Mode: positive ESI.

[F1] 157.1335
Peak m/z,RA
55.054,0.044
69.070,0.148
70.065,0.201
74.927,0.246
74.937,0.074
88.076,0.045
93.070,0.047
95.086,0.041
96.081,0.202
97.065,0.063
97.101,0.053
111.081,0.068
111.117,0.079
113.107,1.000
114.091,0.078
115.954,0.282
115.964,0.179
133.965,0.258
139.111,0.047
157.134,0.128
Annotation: Composition C8H17N2O+; not identified further. (p = 0.95). tR 4.9 min. Collision energy 40.
Annotated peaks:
  55.054 C4H7+
  69.070 C5H9+
  70.065 C4H8N+
  88.076 C4H10NO+
  93.070 C7H9+
  95.086 C7H11+
  96.081 C6H10N+
  97.065 C6H9O+
  97.101 C7H13+
  111.081 C7H11O+
  113.107 C6H13N2+
  114.091 C6H12NO+
  157.134 precursor

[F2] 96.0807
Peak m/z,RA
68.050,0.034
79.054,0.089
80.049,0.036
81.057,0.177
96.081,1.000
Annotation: Ion C6H10N+, likely [M+H]+ of C6H9N; structure open. (p = 0.94). tR 4.9 min. Collision energy 40.
Ranked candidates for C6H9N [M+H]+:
  29% 2,5-Dimethyl-1H-pyrrole, Cc1ccc(C)[nH]1
  6% 2,4-dimethyl-1H-pyrrole, Cc1c[nH]c(C)c1
  5% 2,3-dimethyl-1H-pyrrole, Cc1cc[nH]c1C
  3% 3,4-dimethyl-1H-pyrrole, Cc1c[nH]cc1C
  57% something else
Annotated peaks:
  68.050 C4H6N+
  79.054 C6H7+
  80.049 C5H6N+
  96.081 precursor

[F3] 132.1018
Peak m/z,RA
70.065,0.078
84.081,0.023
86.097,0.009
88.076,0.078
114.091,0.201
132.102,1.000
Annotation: C6H13NO2, [M+H]+: 4-(2-Hydroxyethyl)morpholine or an isomer (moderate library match). OCCN1CCOCC1. tR 4.9 min. Collision energy 40.
Annotated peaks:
  70.065 C4H8N+
  84.081 C5H10N+
  86.097 C5H12N+
  88.076 C4H10NO+
  114.091 C6H12NO+
  132.102 precursor

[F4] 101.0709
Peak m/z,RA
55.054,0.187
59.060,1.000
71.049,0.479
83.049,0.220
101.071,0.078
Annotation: Ion C4H9N2O+, likely [M+H]+ of C4H8N2O; structure open. (p = 0.95). tR 4.9 min. Collision energy 40.
Annotated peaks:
  59.060 C2H7N2+
  101.071 precursor

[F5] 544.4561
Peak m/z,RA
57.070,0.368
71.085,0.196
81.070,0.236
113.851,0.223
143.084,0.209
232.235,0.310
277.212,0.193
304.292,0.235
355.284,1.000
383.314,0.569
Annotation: Ion C31H62NO6+, likely [M+NH4]+ of C31H58O6; structure open. Class: Glycerolipids. (p = 0.94). tR 4.9 min. Collision energy 40.
Annotated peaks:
  57.070 C4H9+
  71.085 C5H11+
  81.070 C6H9+
  355.284 C21H39O4+
  383.314 C23H43O4+

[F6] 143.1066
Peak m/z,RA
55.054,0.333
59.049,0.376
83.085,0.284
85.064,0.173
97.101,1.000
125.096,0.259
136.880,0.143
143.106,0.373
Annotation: Ion C8H15O2+, likely [M+H]+ of C8H14O2; structure open. (p = 0.72). tR 4.9 min. Collision energy 40.
Annotated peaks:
  55.054 C4H7+
  59.049 C3H7O+
  83.085 C6H11+
  85.064 C5H9O+
  97.101 C7H13+
  125.096 C8H13O+
  143.106 precursor

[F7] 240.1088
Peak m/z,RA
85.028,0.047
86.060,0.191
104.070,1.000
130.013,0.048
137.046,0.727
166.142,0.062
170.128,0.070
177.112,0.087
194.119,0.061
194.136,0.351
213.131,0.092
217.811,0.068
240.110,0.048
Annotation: Ion C9H14N5O3+, likely [M+H]+ of C9H13N5O3; structure open. Class: Imidazopyrimidines. (p = 0.94). tR 5.0 min. Collision energy 40.
Annotated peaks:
  85.028 C4H5O2+
  86.060 C4H8NO+
  104.070 C4H10NO2+
  137.046 C5H5N4O+
  240.110 precursor

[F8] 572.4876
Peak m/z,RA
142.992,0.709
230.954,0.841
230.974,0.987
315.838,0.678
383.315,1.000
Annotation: Level 3: TG 30:0 | C33H62O6 | [M+NH4]+. Only the total of carbons and double bonds is known. tR 5.0 min. Collision energy 40.
Annotated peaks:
  383.315 C23H43O4+

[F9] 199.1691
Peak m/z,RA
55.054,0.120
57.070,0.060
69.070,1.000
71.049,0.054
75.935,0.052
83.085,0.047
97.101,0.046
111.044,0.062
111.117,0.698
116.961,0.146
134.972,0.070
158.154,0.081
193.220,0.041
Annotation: Composition C12H23O2+; not identified further. (p = 1.00). tR 4.9 min. Collision energy 40.
Annotated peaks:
  55.054 C4H7+
  57.070 C4H9+
  69.070 C5H9+
  71.049 C4H7O+
  83.085 C6H11+
  97.101 C7H13+
  111.117 C8H15+

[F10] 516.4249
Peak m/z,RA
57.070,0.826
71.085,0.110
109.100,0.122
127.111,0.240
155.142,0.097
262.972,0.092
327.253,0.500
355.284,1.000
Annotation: Composition C29H58NO6+; not identified further. Class: Glycerolipids. (p = 1.00). tR 4.8 min. Collision energy 40.
Annotated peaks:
  57.070 C4H9+
  71.085 C5H11+
  109.100 C8H13+
  127.111 C8H15O+
  155.142 C10H19O+
  327.253 C19H35O4+
  355.284 C21H39O4+

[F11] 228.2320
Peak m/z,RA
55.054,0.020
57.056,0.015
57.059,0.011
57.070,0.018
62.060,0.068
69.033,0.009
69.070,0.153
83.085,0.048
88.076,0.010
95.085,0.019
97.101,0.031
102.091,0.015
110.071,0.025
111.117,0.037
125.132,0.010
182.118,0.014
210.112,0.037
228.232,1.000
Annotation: Ion C14H30NO+, likely [M+H]+ of C14H29NO; structure open. (p = 0.94). tR 4.9 min. Collision energy 40.
Annotated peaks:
  55.054 C4H7+
  57.070 C4H9+
  62.060 C2H8NO+
  69.033 C4H5O+
  69.070 C5H9+
  83.085 C6H11+
  88.076 C4H10NO+
  95.085 C7H11+
  97.101 C7H13+
  102.091 C5H12NO+
  111.117 C8H15+
  125.132 C9H17+
  228.232 precursor

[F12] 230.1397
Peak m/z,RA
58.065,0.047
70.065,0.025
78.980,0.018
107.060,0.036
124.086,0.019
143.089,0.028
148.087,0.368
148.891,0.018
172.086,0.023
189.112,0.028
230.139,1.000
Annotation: Composition C12H16N5+; not identified further. Class: Diazines. (p = 1.00). tR 4.8 min. Collision energy 40.
Annotated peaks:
  58.065 C3H8N+
  70.065 C4H8N+
  107.060 C6H7N2+
  124.086 C6H10N3+
  148.087 C8H10N3+
  172.086 C10H10N3+
  230.139 precursor

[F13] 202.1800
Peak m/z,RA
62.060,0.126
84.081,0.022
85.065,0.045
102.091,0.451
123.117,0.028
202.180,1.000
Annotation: Level 2: 4-Hydroxy-1-(2-hydroxyethyl)-2,2,6,6-tetramethylpiperidine | C11H23NO2 | [M+H]+ | C1(O)CC(C)(C)N(CCO)C(C)(C)C1. tR 4.9 min. Collision energy 40.
Annotated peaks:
  62.060 C2H8NO+
  84.081 C5H10N+ tetrahydropyridinium (piperidine type)
  85.065 C5H9O+
  102.091 C5H12NO+
  123.117 C9H15+
  202.180 precursor

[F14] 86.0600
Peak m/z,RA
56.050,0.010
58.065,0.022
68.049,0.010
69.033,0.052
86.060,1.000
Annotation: Composition C4H8NO+; not identified further. Possibly formed in the source. (p = 1.00). tR 4.8 min. Collision energy 40.
Annotated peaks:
  56.050 C3H6N+
  58.065 C3H8N+
  68.049 C4H6N+
  69.033 C4H5O+
  86.060 precursor

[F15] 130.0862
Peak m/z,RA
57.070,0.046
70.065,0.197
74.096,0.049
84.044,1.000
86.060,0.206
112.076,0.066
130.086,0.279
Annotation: Ion C6H12NO2+, likely [M+H]+ of C6H11NO2; structure open. (p = 0.92). tR 4.9 min. Collision energy 40.
Annotated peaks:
  57.070 C4H9+
  70.065 C4H8N+
  74.096 C4H12N+
  84.044 C4H6NO+
  86.060 C4H8NO+
  112.076 C6H10NO+
  130.086 precursor

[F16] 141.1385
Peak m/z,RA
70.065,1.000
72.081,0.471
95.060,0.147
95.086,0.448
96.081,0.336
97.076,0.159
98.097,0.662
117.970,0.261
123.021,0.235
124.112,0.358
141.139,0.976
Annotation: Composition C8H17N2+; not identified further. (p = 0.99). tR 4.9 min. Collision energy 40.
Annotated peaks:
  70.065 C4H8N+
  72.081 C4H10N+
  95.086 C7H11+
  96.081 C6H10N+
  97.076 C5H9N2+
  98.097 C6H12N+
  124.112 C8H14N+
  141.139 precursor

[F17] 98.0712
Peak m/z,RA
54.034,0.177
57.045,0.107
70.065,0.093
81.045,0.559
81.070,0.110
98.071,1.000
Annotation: Ion C4H8N3+, likely [M+H]+ of C4H7N3; structure open. (p = 0.98). tR 4.8 min. Collision energy 40.
Annotated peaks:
  54.034 C3H4N+
  57.045 C2H5N2+
  81.045 C4H5N2+
  98.071 precursor

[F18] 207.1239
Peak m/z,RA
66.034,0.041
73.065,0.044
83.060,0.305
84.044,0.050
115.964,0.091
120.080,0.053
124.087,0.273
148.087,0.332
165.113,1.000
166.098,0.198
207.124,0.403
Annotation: Composition C10H15N4O+; not identified further. (p = 0.95). tR 4.9 min. Collision energy 40.
Annotated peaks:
  66.034 C4H4N+
  73.065 C4H9O+
  83.060 C4H7N2+
  84.044 C4H6NO+
  120.080 C8H10N+
  124.087 C6H10N3+
  148.087 C8H10N3+
  165.113 C8H13N4+
  166.098 C8H12N3O+
  207.124 precursor

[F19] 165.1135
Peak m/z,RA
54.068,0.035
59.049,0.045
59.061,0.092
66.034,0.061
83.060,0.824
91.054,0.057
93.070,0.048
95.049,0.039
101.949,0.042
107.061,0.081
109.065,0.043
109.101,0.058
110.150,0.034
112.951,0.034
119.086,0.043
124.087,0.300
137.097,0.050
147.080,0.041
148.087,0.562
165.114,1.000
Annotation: Composition C8H13N4+; not identified further. (p = 1.00). tR 5.0 min. Collision energy 40.
Annotated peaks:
  59.061 C2H7N2+
  66.034 C4H4N+
  83.060 C4H7N2+
  107.061 C6H7N2+
  124.087 C6H10N3+
  148.087 C8H10N3+
  165.114 precursor

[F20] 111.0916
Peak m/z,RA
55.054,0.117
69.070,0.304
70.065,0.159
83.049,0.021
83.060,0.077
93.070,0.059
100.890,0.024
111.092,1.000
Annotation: Composition C6H11N2+; not identified further. (p = 1.00). tR 4.9 min. Collision energy 40.
Annotated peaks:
  55.054 C4H7+
  69.070 C5H9+
  70.065 C4H8N+
  83.060 C4H7N2+
  111.092 precursor

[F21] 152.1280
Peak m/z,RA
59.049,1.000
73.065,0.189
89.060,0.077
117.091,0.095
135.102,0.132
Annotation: Ion C6H18NO3+, likely [M+NH4]+ of C6H14O3; structure open. Class: Organooxygen compounds. (p = 0.98). tR 4.9 min. Collision energy 40.
Annotated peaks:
  59.049 C3H7O+
  73.065 C4H9O+
  89.060 C4H9O2+
  117.091 C6H13O2+
  135.102 C6H15O3+

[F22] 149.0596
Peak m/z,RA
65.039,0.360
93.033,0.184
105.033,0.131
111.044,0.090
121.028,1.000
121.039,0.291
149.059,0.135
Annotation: Composition C9H9O2+; not identified further. (p = 1.00). tR 4.9 min. Collision energy 40.
Ranked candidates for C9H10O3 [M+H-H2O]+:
  20% Ethyl salicylate, CCOC(=O)c1ccccc1O
  3% 2-Ethoxybenzoic acid, CCOc1ccccc1C(=O)O
  77% something else
Annotated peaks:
  65.039 C5H5+
  93.033 C6H5O+
  105.033 C7H5O+
  111.044 C6H7O2+
  121.028 C7H5O2+
  149.059 precursor

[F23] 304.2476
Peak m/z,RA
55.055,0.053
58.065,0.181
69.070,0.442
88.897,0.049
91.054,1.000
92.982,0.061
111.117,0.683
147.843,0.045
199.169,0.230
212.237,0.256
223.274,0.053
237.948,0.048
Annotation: Composition C16H34NO4+; not identified further. Class: Carboxylic acids and derivatives. (p = 0.99). tR 4.9 min. Collision energy 40.
Annotated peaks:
  55.055 C4H7+
  69.070 C5H9+
  91.054 C7H7+
  111.117 C8H15+
  199.169 C12H23O2+
  212.237 C14H30N+

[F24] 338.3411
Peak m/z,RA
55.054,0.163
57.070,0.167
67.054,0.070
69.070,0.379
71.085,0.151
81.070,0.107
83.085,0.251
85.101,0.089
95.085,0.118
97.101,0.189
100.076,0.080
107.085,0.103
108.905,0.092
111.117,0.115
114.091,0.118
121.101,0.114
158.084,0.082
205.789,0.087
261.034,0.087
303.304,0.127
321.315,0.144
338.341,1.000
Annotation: Tentative: FA 22:1 amide (C22H43NO, [M+H]+). The chain is known only by its carbons and double bonds. Belongs to fatty acid amide. tR 4.9 min. Collision energy 40.
Annotated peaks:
  55.054 C4H7+
  57.070 C4H9+
  69.070 C5H9+
  71.085 C5H11+
  81.070 C6H9+
  83.085 C6H11+
  95.085 C7H11+
  97.101 C7H13+
  100.076 C5H10NO+
  107.085 C8H11+
  111.117 C8H15+
  114.091 C6H12NO+
  121.101 C9H13+
  303.304 C22H39+
  321.315 C22H41O+
  338.341 precursor

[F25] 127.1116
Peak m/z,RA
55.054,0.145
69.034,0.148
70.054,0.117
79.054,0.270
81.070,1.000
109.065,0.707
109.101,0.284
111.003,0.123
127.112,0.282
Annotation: Composition C8H15O+; not identified further. Possibly formed in the source. (p = 1.00). tR 4.9 min. Collision energy 40.
Annotated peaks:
  55.054 C4H7+
  69.034 C4H5O+
  79.054 C6H7+
  81.070 C6H9+
  109.101 C8H13+
  127.112 precursor

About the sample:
MS platform: Thermo Q Exactive HF-X Orbitrap
Run details: run type: pooled QC; method: data-dependent MS/MS, positive mode; material: Brain; chromatography: HILIC; SeQuant ZIC- pHILIC (150 x 2.1mm,5um)
Project: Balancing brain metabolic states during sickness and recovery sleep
